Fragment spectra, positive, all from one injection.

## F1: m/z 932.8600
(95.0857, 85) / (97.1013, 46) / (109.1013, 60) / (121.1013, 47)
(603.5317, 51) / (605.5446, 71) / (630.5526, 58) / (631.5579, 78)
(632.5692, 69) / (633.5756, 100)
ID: Composition C59H114NO6+; not identified further. Likely class: Glycerolipids. (p = 0.98). It comes off at 71.8 min.
Assigned peaks: 95.0857 C7H11+; 97.1013 C7H13+; 109.1013 C8H13+; 121.1013 C9H13+; 603.5317 C39H71O4+

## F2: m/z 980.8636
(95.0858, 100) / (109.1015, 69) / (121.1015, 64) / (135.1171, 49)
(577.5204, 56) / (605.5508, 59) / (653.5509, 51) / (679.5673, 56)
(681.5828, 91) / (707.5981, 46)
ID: [M+NH4]+ of TG 60:6, C63H110O6 (rule-based lipid annotation). It comes off at 71.4 min.
Assigned peaks: 95.0858 C7H11+; 109.1015 C8H13+; 121.1015 C9H13+; 135.1171 C10H15+; 577.5204 C37H69O4+; 605.5508 C39H73O4+; 653.5509 C43H73O4+; 679.5673 C45H75O4+; 681.5828 C45H77O4+; 707.5981 C47H79O4+

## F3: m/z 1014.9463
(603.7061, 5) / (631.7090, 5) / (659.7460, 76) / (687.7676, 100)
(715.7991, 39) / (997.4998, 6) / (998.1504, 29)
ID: Composition C65H124NO6+; not identified further. Likely class: Glycerolipids. (p = 0.96). It comes off at 73.3 min.
Assigned peaks: 631.7090 C45H91+; 659.7460 C47H95+

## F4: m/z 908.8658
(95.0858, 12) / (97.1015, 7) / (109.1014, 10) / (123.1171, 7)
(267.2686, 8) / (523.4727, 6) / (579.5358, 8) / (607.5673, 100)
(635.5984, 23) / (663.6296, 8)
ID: [M+NH4]+ of TG 54:0, C57H110O6 (rule-based lipid annotation). It comes off at 72.9 min.
Assigned peaks: 95.0858 C7H11+; 97.1015 C7H13+; 109.1014 C8H13+; 123.1171 C9H15+; 267.2686 C18H35O+; 523.4727 C33H63O4+; 579.5358 C37H71O4+; 607.5673 C39H75O4+; 635.5984 C41H79O4+; 663.6296 C43H83O4+

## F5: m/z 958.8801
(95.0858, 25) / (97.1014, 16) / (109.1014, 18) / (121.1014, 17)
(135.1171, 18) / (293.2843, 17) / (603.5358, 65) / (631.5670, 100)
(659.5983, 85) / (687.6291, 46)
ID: [M+NH4]+ of TG 58:3, C61H112O6 (rule-based lipid annotation). Only the total of carbons and double bonds is known. It comes off at 72.2 min.
Assigned peaks: 95.0858 C7H11+; 97.1014 C7H13+; 109.1014 C8H13+; 121.1014 C9H13+; 135.1171 C10H15+; 293.2843 C20H37O+; 603.5358 C39H71O4+; 631.5670 C41H75O4+; 659.5983 C43H79O4+; 687.6291 C45H83O4+

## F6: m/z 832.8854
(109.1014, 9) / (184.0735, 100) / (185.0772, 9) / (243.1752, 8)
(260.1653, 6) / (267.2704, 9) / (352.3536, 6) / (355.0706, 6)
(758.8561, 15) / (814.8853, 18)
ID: No annotation. It comes off at 72.1 min.

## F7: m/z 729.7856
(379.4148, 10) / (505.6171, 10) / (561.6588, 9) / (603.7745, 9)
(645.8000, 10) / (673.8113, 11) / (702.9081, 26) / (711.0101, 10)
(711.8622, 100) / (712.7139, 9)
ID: No annotation. It comes off at 72.4 min.

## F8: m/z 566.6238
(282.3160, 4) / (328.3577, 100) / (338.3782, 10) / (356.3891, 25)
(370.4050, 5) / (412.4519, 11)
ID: Composition C38H80NO+; not identified further. Likely class: Organonitrogen compounds. (p = 0.98). It comes off at 72.7 min.
Chance of each structure for C38H79NO [M+H]+: N-ethyl-N-octadecyloctadecan-1-amine oxide, CCCCCCCCCCCCCCCCCC[N+]([O-])(CC)CCCCCCCCCCCCCCCCCC: 0.07; N-ethoxy-N-octadecyloctadecan-1-amine, CCCCCCCCCCCCCCCCCCN(CCCCCCCCCCCCCCCCCC)OCC: 0.05; other: 0.88
Assigned peaks: 282.3160 C19H40N+; 328.3577 C21H46NO+; 338.3782 C23H48N+; 356.3891 C23H50NO+; 370.4050 C24H52NO+; 412.4519 C27H58NO+

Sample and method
Species: Homo sapiens
Instrument: LTQ Orbitrap Velos
Time: 12 h
Material: primary lung fibroblasts
Treatment: icMERS-CoV infection
Method: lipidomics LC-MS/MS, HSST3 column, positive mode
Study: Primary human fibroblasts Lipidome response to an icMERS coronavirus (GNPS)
